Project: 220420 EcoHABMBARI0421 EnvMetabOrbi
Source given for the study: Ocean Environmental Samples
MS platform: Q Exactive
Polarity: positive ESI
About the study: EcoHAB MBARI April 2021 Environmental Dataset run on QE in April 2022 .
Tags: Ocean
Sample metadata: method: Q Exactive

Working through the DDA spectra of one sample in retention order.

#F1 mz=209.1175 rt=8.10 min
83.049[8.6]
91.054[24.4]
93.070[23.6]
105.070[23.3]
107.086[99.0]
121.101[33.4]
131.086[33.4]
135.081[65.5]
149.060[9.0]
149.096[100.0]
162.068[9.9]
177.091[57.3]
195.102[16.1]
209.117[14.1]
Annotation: Ion formula C12H17O3+; adduct and structure open.
Peak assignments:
83.049: C5H7O+ (C7H10O2 lost)
91.054: C7H7+ (C5H10O3 lost)
93.070: C7H9+ (C5H8O3 lost)
105.070: C8H9+ (C4H8O3 lost)
107.086: C8H11+ (C4H6O3 lost)
121.101: C9H13+ (C3H4O3 lost)
131.086: C10H11+ (C2H6O3 lost)
135.081: C9H11O+ (C3H6O2 lost)
149.060: C9H9O2+ (C3H8O lost)
149.096: C10H13O+ (C2H4O2 lost)
177.091: C11H13O2+ (CH4O lost)
195.102: C11H15O3+ (CH2 lost)
209.117: C12H17O3+ (precursor)

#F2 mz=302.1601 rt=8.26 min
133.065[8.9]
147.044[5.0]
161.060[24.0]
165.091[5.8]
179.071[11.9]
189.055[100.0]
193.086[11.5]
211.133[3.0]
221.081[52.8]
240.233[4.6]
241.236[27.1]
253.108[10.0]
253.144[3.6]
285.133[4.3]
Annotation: C14H24NO6+; most likely C14H20O6 as [M+NH4]+. No structure assigned.
Peak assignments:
133.065: C9H9O+ (C5H15NO5 lost)
147.044: C9H7O2+ (C5H17NO4 lost)
161.060: C10H9O2+ (C4H15NO4 lost)
165.091: C10H13O2+ (C4H11NO4 lost)
189.055: C11H9O3+ (C3H15NO3 lost)
193.086: C11H13O3+ (C3H11NO3 lost)
221.081: C12H13O4+ (C2H11NO2 lost)
253.108: C13H17O5+ (CH7NO lost)
285.133: C14H21O6+ (NH3 lost)

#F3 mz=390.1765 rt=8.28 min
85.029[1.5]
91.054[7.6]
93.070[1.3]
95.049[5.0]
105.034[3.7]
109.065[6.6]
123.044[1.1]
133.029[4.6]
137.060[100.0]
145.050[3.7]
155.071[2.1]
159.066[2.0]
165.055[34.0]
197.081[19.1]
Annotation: C17H28NO9+; most likely C17H24O9 as [M+NH4]+. No structure assigned.
Peak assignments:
91.054: C7H7+
95.049: C6H7O+
109.065: C7H9O+
133.029: C8H5O2+
137.060: C8H9O2+
165.055: C9H9O3+
197.081: C10H13O4+ (C7H15NO5 lost)

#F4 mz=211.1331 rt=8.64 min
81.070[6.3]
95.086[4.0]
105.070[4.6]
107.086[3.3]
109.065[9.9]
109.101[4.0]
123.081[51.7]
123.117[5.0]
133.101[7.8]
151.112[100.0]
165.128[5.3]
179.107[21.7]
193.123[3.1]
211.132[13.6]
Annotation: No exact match. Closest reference: Methyl jasmonate, CCC=CCC1C(=O)CCC1CC(=O)OC ([M+H]+ 225.1485), shifted by -14.0157 (-CH2). Ion C12H19O3+, neutral C12H18O3. The scaffold is a hypothesis.
Peak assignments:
81.070: C6H9+ (C6H10O3 lost)
95.086: C7H11+ (C5H8O3 lost)
105.070: C8H9+ (C4H10O3 lost)
107.086: C8H11+ (C4H8O3 lost)
109.065: C7H9O+ (C5H10O2 lost)
109.101: C8H13+ (C4H6O3 lost)
123.081: C8H11O+ (C4H8O2 lost)
123.117: C9H15+ (C3H4O3 lost)
133.101: C10H13+ (C2H6O3 lost)
151.112: C10H15O+ (C2H4O2 lost)
165.128: C11H17O+ (CH2O2 lost)
179.107: C11H15O2+ (CH4O lost)
193.123: C12H17O2+ (H2O lost)
211.132: C12H19O3+ (precursor)

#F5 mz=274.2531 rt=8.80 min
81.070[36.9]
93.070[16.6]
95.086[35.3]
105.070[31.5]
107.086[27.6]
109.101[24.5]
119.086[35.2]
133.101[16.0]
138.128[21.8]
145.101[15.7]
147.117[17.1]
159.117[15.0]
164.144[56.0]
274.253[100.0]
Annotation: C19H32N+; most likely C19H31N as [M+H]+. No structure assigned.
Peak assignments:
81.070: C6H9+ (C13H23N lost)
93.070: C7H9+ (C12H23N lost)
95.086: C7H11+ (C12H21N lost)
105.070: C8H9+ (C11H23N lost)
107.086: C8H11+ (C11H21N lost)
109.101: C8H13+ (C11H19N lost)
119.086: C9H11+ (C10H21N lost)
133.101: C10H13+ (C9H19N lost)
138.128: C9H16N+ (C10H16 lost)
145.101: C11H13+ (C8H19N lost)
147.117: C11H15+ (C8H17N lost)
159.117: C12H15+ (C7H17N lost)
164.144: C11H18N+ (C8H14 lost)
274.253: C19H32N+ (precursor)

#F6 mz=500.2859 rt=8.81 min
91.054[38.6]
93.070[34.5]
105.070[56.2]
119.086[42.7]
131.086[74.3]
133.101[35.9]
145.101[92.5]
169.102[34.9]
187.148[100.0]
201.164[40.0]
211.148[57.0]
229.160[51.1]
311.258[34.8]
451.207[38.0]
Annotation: C25H42NO9+; most likely C25H38O9 as [M+NH4]+. No structure assigned.
Peak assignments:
91.054: C7H7+
93.070: C7H9+
105.070: C8H9+
119.086: C9H11+
131.086: C10H11+
133.101: C10H13+
145.101: C11H13+
169.102: C13H13+
187.148: C14H19+
201.164: C15H21+
211.148: C16H19+
229.160: C16H21O+
311.258: C19H35O3+ (C6H7NO6 lost)

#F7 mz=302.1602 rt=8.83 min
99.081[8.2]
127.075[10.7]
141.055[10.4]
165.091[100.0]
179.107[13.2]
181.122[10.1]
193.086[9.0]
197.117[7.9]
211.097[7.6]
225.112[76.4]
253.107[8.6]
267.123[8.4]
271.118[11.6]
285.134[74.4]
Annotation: C14H24NO6+; most likely C14H20O6 as [M+NH4]+. No structure assigned.
Peak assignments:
99.081: C6H11O+
127.075: C7H11O2+ (C7H13NO4 lost)
141.055: C7H9O3+ (C7H15NO3 lost)
165.091: C10H13O2+ (C4H11NO4 lost)
179.107: C11H15O2+ (C3H9NO4 lost)
181.122: C11H17O2+ (C3H7NO4 lost)
193.086: C11H13O3+ (C3H11NO3 lost)
197.117: C11H17O3+ (C3H7NO3 lost)
211.097: C11H15O4+ (C3H9NO2 lost)
225.112: C12H17O4+ (C2H7NO2 lost)
253.107: C13H17O5+ (CH7NO lost)
267.123: C14H19O5+ (H2O + NH3 lost)
271.118: C13H19O6+ (CH5N lost)
285.134: C14H21O6+ (NH3 lost)

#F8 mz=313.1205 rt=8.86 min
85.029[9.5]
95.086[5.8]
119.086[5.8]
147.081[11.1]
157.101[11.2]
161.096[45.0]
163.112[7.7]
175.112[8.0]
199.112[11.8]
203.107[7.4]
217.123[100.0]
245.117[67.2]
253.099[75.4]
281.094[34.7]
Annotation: C16H22ClO4+; most likely C16H21ClO4 as [M+H]+. No structure assigned.
Peak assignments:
85.029: C4H5O2+
95.086: C7H11+
119.086: C9H11+ (C7H11ClO4 lost)
147.081: C10H11O+ (C6H11ClO3 lost)
157.101: C12H13+ (C4H9ClO4 lost)
161.096: C11H13O+ (C5H9ClO3 lost)
163.112: C11H15O+ (C5H7ClO3 lost)
175.112: C12H15O+ (C4H7ClO3 lost)
199.112: C14H15O+ (C2H7ClO3 lost)
203.107: C13H15O2+ (C3H7ClO2 lost)
217.123: C14H17O2+ (C2H5ClO2 lost)
245.117: C15H17O3+ (CH5ClO lost)
253.099: C14H18ClO2+ (C2H4O2 lost)
281.094: C15H18ClO3+ (CH4O lost)

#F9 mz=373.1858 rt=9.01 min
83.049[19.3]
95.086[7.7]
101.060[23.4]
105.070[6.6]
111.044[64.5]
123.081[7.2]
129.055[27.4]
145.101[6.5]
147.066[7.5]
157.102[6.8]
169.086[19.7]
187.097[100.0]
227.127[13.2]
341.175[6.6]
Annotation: Ion formula C18H29O8+; adduct and structure open.
Peak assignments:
83.049: C5H7O+
95.086: C7H11+
101.060: C5H9O2+
105.070: C8H9+
111.044: C6H7O2+
123.081: C8H11O+
129.055: C6H9O3+
145.101: C11H13+
147.066: C6H11O4+
157.102: C12H13+
169.086: C9H13O3+
187.097: C9H15O4+ (C9H14O4 lost)

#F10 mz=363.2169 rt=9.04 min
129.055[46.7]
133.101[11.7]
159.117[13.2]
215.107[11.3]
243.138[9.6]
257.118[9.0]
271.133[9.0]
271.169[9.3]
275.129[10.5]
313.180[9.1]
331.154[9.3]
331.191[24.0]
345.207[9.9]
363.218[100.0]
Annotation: C21H31O5+; most likely C21H30O5 as [M+H]+. No structure assigned.
Peak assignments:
129.055: C6H9O3+
133.101: C10H13+
159.117: C12H15+
215.107: C14H15O2+ (C7H16O3 lost)
243.138: C16H19O2+ (C5H12O3 lost)
271.169: C18H23O2+ (C3H8O3 lost)
275.129: C16H19O4+ (C5H12O lost)
313.180: C20H25O3+ (CH6O2 lost)
331.191: C20H27O4+ (CH4O lost)
345.207: C21H29O4+ (H2O lost)
363.218: C21H31O5+ (precursor)

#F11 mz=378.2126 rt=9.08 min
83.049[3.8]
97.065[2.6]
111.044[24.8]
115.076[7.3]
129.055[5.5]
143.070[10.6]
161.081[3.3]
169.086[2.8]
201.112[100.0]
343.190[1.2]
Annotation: C17H32NO8+; most likely C17H28O8 as [M+NH4]+. No structure assigned.
Peak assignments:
111.044: C6H7O2+
115.076: C6H11O2+
129.055: C6H9O3+
143.070: C7H11O3+
201.112: C10H17O4+ (C7H15NO4 lost)

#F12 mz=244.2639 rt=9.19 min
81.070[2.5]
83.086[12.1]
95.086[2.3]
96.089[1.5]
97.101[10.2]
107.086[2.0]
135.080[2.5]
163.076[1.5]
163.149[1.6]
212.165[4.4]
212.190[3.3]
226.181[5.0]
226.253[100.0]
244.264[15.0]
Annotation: C15H34NO+; most likely C15H33NO as [M+H]+. No structure assigned.
Peak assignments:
83.086: C6H11+ (C9H23NO lost)
97.101: C7H13+ (C8H21NO lost)
226.253: C15H32N+ (H2O lost)
244.264: C15H34NO+ (precursor)

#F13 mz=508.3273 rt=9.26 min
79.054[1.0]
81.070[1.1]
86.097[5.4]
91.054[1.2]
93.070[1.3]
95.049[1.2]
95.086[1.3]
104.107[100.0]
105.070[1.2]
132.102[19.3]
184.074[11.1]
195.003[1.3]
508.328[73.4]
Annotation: Ion formula C28H46NO7+; adduct and structure open.
Peak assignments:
86.097: C5H12N+
104.107: C5H14NO+
132.102: C6H14NO2+
184.074: C9H12O4+•
508.328: C28H46NO7+ (precursor)

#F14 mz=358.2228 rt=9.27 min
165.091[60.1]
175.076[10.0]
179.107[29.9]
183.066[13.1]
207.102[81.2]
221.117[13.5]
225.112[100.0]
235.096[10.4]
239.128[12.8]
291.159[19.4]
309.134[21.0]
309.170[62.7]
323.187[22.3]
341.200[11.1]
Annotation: C18H32NO6+; most likely C18H28O6 as [M+NH4]+. No structure assigned.
Peak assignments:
165.091: C10H13O2+ (C8H19NO4 lost)
175.076: C11H11O2+ (C7H21NO4 lost)
179.107: C11H15O2+ (C7H17NO4 lost)
183.066: C9H11O4+ (C9H21NO2 lost)
225.112: C12H17O4+ (C6H15NO2 lost)
239.128: C13H19O4+ (C5H13NO2 lost)
291.159: C17H23O4+ (CH9NO2 lost)
309.170: C17H25O5+ (CH7NO lost)

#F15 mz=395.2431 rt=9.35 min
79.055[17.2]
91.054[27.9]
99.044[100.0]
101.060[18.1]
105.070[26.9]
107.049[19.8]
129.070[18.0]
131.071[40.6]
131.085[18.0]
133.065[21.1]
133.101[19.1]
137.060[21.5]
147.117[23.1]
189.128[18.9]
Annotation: C22H35O6+; most likely C22H34O6 as [M+H]+. No structure assigned.
Peak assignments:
79.055: C6H7+
91.054: C7H7+
99.044: C5H7O2+
101.060: C5H9O2+
105.070: C8H9+
107.049: C7H7O+
129.070: C10H9+
131.071: C6H11O3+
131.085: C10H11+
133.065: C9H9O+
133.101: C10H13+
137.060: C8H9O2+
147.117: C11H15+
189.128: C13H17O+

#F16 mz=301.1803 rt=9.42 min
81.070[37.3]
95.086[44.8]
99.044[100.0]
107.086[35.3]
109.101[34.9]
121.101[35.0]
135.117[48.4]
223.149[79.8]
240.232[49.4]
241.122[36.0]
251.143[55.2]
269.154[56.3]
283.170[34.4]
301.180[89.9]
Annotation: Ion formula C19H25O3+; adduct and structure open.
Peak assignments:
81.070: C6H9+
95.086: C7H11+
99.044: C5H7O2+
107.086: C8H11+ (C11H14O3 lost)
109.101: C8H13+ (C11H12O3 lost)
121.101: C9H13+ (C10H12O3 lost)
135.117: C10H15+ (C9H10O3 lost)
223.149: C17H19+ (C2H6O3 lost)
241.122: C16H17O2+ (C3H8O lost)
251.143: C18H19O+ (CH6O2 lost)
269.154: C18H21O2+ (CH4O lost)
283.170: C19H23O2+ (H2O lost)
301.180: C19H25O3+ (precursor)

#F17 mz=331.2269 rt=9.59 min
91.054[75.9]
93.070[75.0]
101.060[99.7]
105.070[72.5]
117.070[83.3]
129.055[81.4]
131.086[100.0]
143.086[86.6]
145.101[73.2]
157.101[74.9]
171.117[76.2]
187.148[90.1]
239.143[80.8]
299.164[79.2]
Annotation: Ion formula C21H31O3+; adduct and structure open.
Peak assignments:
91.054: C7H7+
93.070: C7H9+
101.060: C5H9O2+
105.070: C8H9+
117.070: C9H9+
129.055: C6H9O3+
131.086: C10H11+
143.086: C11H11+ (C10H20O3 lost)
145.101: C11H13+ (C10H18O3 lost)
157.101: C12H13+ (C9H18O3 lost)
171.117: C13H15+ (C8H16O3 lost)
187.148: C14H19+ (C7H12O3 lost)

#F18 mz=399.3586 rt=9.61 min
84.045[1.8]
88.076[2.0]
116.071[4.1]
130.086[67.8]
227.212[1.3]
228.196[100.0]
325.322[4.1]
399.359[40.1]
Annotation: C23H47N2O3+; most likely C23H46N2O3 as [M+H]+. No structure assigned. Likely class: Carboxylic acids and derivatives.
Peak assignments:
116.071: C5H10NO2+
130.086: C6H12NO2+
228.196: C13H26NO2+ (C10H21NO lost)
325.322: C20H41N2O+ (C3H6O2 lost)
399.359: C23H47N2O3+ (precursor)

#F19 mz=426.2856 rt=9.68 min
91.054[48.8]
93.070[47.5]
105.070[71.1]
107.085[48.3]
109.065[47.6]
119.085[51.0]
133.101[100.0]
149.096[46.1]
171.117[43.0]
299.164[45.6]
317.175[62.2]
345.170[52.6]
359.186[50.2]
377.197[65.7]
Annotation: C23H40NO6+; most likely C23H36O6 as [M+NH4]+. No structure assigned.
Peak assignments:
91.054: C7H7+
93.070: C7H9+
105.070: C8H9+
107.085: C8H11+
109.065: C7H9O+
119.085: C9H11+
133.101: C10H13+
149.096: C10H13O+
171.117: C13H15+

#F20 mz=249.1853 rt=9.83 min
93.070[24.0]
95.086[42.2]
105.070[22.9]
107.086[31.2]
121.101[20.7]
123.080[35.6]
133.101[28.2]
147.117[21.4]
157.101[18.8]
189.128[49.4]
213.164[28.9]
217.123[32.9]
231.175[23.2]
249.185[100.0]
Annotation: Ion formula C16H25O2+; adduct and structure open.
Peak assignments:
93.070: C7H9+ (C9H16O2 lost)
95.086: C7H11+ (C9H14O2 lost)
105.070: C8H9+ (C8H16O2 lost)
107.086: C8H11+ (C8H14O2 lost)
121.101: C9H13+ (C7H12O2 lost)
123.080: C8H11O+ (C8H14O lost)
133.101: C10H13+ (C6H12O2 lost)
147.117: C11H15+ (C5H10O2 lost)
189.128: C13H17O+ (C3H8O lost)
213.164: C16H21+ (2 H2O lost)
231.175: C16H23O+ (H2O lost)
249.185: C16H25O2+ (precursor)

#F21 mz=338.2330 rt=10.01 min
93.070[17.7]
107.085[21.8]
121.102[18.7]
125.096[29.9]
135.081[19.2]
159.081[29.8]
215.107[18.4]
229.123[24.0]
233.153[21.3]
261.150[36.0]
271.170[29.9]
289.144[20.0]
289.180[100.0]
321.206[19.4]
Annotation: Ion formula C19H32NO4+; adduct and structure open.
Peak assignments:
93.070: C7H9+
107.085: C8H11+
121.102: C9H13+
125.096: C8H13O+
135.081: C9H11O+
159.081: C11H11O+ (C8H21NO3 lost)
233.153: C15H21O2+ (C4H11NO2 lost)
261.150: C16H21O3+ (C3H11NO lost)
271.170: C18H23O2+ (CH9NO2 lost)
289.180: C18H25O3+ (CH7NO lost)
321.206: C19H29O4+ (NH3 lost)

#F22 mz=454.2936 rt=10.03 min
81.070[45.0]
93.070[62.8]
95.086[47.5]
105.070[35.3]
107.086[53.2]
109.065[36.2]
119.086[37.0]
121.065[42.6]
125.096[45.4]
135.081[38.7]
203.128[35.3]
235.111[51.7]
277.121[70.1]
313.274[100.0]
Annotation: Level 3: LPE 16:0 | C21H44NO7P | [M+H]+. Branching and the place of the chain on the backbone are not determined.
Peak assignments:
81.070: C6H9+
93.070: C7H9+
95.086: C7H11+
105.070: C8H9+
107.086: C8H11+
109.065: C7H9O+
119.086: C9H11+
121.065: C8H9O+
125.096: C8H13O+
135.081: C9H11O+
203.128: C10H19O4+
313.274: C19H37O3+ (C2H8NO4P lost)

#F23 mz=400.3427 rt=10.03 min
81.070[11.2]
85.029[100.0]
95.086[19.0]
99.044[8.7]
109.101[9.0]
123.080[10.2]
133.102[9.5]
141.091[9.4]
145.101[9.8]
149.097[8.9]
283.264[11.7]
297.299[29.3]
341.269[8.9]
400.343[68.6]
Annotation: Ion formula C23H46NO4+; adduct and structure open. Likely class: Fatty Acyls.
Peak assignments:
81.070: C6H9+
85.029: C4H5O2+
95.086: C7H11+
99.044: C5H7O2+
109.101: C8H13+
123.080: C8H11O+
133.102: C10H13+
141.091: C8H13O2+
145.101: C11H13+
149.097: C10H13O+
283.264: C18H35O2+ (C5H11NO2 lost)
341.269: C20H37O4+ (C3H9N lost)
400.343: C23H46NO4+ (precursor)

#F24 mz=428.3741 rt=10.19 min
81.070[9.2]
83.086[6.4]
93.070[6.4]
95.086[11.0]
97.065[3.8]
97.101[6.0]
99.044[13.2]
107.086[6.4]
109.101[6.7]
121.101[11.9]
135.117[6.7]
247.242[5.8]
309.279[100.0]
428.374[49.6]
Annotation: Ion formula C25H50NO4+; adduct and structure open.
Peak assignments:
81.070: C6H9+
83.086: C6H11+
93.070: C7H9+
95.086: C7H11+
97.101: C7H13+
99.044: C5H7O2+
107.086: C8H11+
109.101: C8H13+
121.101: C9H13+
135.117: C10H15+
309.279: C20H37O2+ (C5H13NO2 lost)
428.374: C25H50NO4+ (precursor)

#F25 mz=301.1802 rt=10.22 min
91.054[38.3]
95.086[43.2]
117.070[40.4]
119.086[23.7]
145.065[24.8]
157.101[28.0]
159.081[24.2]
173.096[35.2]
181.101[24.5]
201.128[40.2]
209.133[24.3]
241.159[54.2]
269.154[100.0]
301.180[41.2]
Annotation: Ion formula C19H25O3+; adduct and structure open.
Peak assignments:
91.054: C7H7+
95.086: C7H11+
117.070: C9H9+ (C10H16O3 lost)
119.086: C9H11+ (C10H14O3 lost)
145.065: C10H9O+ (C9H16O2 lost)
157.101: C12H13+ (C7H12O3 lost)
159.081: C11H11O+ (C8H14O2 lost)
173.096: C12H13O+ (C7H12O2 lost)
181.101: C14H13+ (C5H12O3 lost)
201.128: C14H17O+ (C5H8O2 lost)
209.133: C16H17+ (C3H8O3 lost)
241.159: C17H21O+ (C2H4O2 lost)
269.154: C18H21O2+ (CH4O lost)
301.180: C19H25O3+ (precursor)

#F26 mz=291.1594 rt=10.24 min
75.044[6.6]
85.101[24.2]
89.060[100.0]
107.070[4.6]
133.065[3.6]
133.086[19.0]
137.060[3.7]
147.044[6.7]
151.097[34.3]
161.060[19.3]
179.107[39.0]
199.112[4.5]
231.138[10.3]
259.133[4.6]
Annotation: C17H23O4+; most likely C17H22O4 as [M+H]+. No structure assigned.
Peak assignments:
75.044: C3H7O2+
85.101: C6H13+
107.070: C4H11O3+ (C13H12O lost)
147.044: C9H7O2+ (C8H16O2 lost)
151.097: C6H15O4+ (C11H8 lost)
161.060: C10H9O2+ (C7H14O2 lost)
179.107: C11H15O2+ (C6H8O2 lost)
199.112: C14H15O+ (C3H8O3 lost)
231.138: C15H19O2+ (C2H4O2 lost)
259.133: C16H19O3+ (CH4O lost)

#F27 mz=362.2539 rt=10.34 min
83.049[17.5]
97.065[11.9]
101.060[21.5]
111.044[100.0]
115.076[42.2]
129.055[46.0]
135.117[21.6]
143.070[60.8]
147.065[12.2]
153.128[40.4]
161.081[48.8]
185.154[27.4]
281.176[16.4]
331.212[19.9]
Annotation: Ion formula C18H36NO6+; adduct and structure open. Likely class: Fatty Acyls.
Peak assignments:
83.049: C5H7O+
97.065: C6H9O+
101.060: C5H9O2+
111.044: C6H7O2+
115.076: C6H11O2+
129.055: C6H9O3+
135.117: C10H15+
143.070: C7H11O3+
147.065: C6H11O4+
153.128: C10H17O+
161.081: C7H13O4+
185.154: C11H21O2+ (C7H15NO4 lost)
281.176: C16H25O4+ (C2H11NO2 lost)
331.212: C17H31O6+ (CH5N lost)

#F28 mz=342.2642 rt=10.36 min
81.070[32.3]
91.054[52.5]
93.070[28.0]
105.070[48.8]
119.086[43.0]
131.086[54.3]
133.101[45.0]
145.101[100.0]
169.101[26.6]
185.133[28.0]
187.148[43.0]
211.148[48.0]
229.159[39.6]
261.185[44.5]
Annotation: Tentative composition C19H36NO4+.
Peak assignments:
81.070: C6H9+
91.054: C7H7+
93.070: C7H9+
105.070: C8H9+
119.086: C9H11+
131.086: C10H11+
133.101: C10H13+
145.101: C11H13+ (C8H23NO4 lost)
169.101: C13H13+ (C6H23NO4 lost)
185.133: C14H17+ (C5H19NO4 lost)
187.148: C14H19+ (C5H17NO4 lost)
211.148: C16H19+ (C3H17NO4 lost)
229.159: C16H21O+ (C3H15NO3 lost)
261.185: C17H25O2+ (C2H11NO2 lost)

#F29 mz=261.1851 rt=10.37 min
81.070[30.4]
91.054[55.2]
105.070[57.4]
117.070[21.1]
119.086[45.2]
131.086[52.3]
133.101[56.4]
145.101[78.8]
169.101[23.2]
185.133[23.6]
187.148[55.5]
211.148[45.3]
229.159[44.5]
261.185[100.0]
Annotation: Ion formula C17H25O2+; adduct and structure open. Co-elutes with F28, which gives this ion as a fragment: possibly formed in the source.
Peak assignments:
81.070: C6H9+ (C11H16O2 lost)
91.054: C7H7+ (C10H18O2 lost)
105.070: C8H9+ (C9H16O2 lost)
117.070: C9H9+ (C8H16O2 lost)
119.086: C9H11+ (C8H14O2 lost)
131.086: C10H11+ (C7H14O2 lost)
133.101: C10H13+ (C7H12O2 lost)
145.101: C11H13+ (C6H12O2 lost)
185.133: C14H17+ (C3H8O2 lost)
187.148: C14H19+ (C3H6O2 lost)
211.148: C16H19+ (CH6O2 lost)
229.159: C16H21O+ (CH4O lost)
261.185: C17H25O2+ (precursor)

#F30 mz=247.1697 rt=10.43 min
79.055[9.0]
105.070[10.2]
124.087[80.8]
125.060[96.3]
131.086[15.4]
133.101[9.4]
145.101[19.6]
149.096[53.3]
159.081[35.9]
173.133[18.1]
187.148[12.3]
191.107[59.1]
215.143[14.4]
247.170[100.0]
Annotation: Ion formula C16H23O2+; adduct and structure open.
Peak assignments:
79.055: C6H7+ (C10H16O2 lost)
105.070: C8H9+ (C8H14O2 lost)
125.060: C7H9O2+ (C9H14 lost)
131.086: C10H11+ (C6H12O2 lost)
133.101: C10H13+ (C6H10O2 lost)
145.101: C11H13+ (C5H10O2 lost)
149.096: C10H13O+ (C6H10O lost)
159.081: C11H11O+ (C5H12O lost)
173.133: C13H17+ (C3H6O2 lost)
187.148: C14H19+ (C2H4O2 lost)
191.107: C12H15O2+ (C4H8 lost)
215.143: C15H19O+ (CH4O lost)
247.170: C16H23O2+ (precursor)

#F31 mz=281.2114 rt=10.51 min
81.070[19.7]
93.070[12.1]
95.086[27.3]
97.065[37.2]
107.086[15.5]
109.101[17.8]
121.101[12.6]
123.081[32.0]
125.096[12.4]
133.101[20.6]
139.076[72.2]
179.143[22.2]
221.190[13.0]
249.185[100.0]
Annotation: Ion formula C17H29O3+; adduct and structure open.
Peak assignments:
81.070: C6H9+
93.070: C7H9+ (C10H20O3 lost)
95.086: C7H11+ (C10H18O3 lost)
97.065: C6H9O+ (C11H20O2 lost)
107.086: C8H11+ (C9H18O3 lost)
109.101: C8H13+ (C9H16O3 lost)
121.101: C9H13+ (C8H16O3 lost)
123.081: C8H11O+ (C9H18O2 lost)
125.096: C8H13O+ (C9H16O2 lost)
133.101: C10H13+ (C7H16O3 lost)
139.076: C8H11O2+ (C9H18O lost)
179.143: C12H19O+ (C5H10O2 lost)
221.190: C15H25O+ (C2H4O2 lost)
249.185: C16H25O2+ (CH4O lost)

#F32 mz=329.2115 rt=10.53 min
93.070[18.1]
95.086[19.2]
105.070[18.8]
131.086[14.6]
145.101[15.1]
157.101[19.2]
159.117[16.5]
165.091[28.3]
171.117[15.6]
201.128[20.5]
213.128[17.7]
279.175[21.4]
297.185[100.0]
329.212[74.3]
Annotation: Ion formula C21H29O3+; adduct and structure open.
Peak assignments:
93.070: C7H9+
95.086: C7H11+
105.070: C8H9+
131.086: C10H11+ (C11H18O3 lost)
145.101: C11H13+ (C10H16O3 lost)
157.101: C12H13+ (C9H16O3 lost)
159.117: C12H15+ (C9H14O3 lost)
165.091: C10H13O2+ (C11H16O lost)
171.117: C13H15+ (C8H14O3 lost)
201.128: C14H17O+ (C7H12O2 lost)
213.128: C15H17O+ (C6H12O2 lost)
279.175: C20H23O+ (CH6O2 lost)
297.185: C20H25O2+ (CH4O lost)
329.212: C21H29O3+ (precursor)

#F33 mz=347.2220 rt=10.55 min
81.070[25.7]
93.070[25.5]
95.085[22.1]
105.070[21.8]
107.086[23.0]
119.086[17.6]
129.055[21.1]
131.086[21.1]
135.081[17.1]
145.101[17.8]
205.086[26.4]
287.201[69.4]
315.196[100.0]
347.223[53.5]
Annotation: C21H31O4+; most likely C21H30O4 as [M+H]+. No structure assigned.
Peak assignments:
81.070: C6H9+
93.070: C7H9+
95.085: C7H11+
105.070: C8H9+
107.086: C8H11+
119.086: C9H11+
129.055: C6H9O3+
131.086: C10H11+
135.081: C9H11O+
145.101: C11H13+
205.086: C12H13O3+ (C9H18O lost)
287.201: C19H27O2+ (C2H4O2 lost)
315.196: C20H27O3+ (CH4O lost)
347.223: C21H31O4+ (precursor)
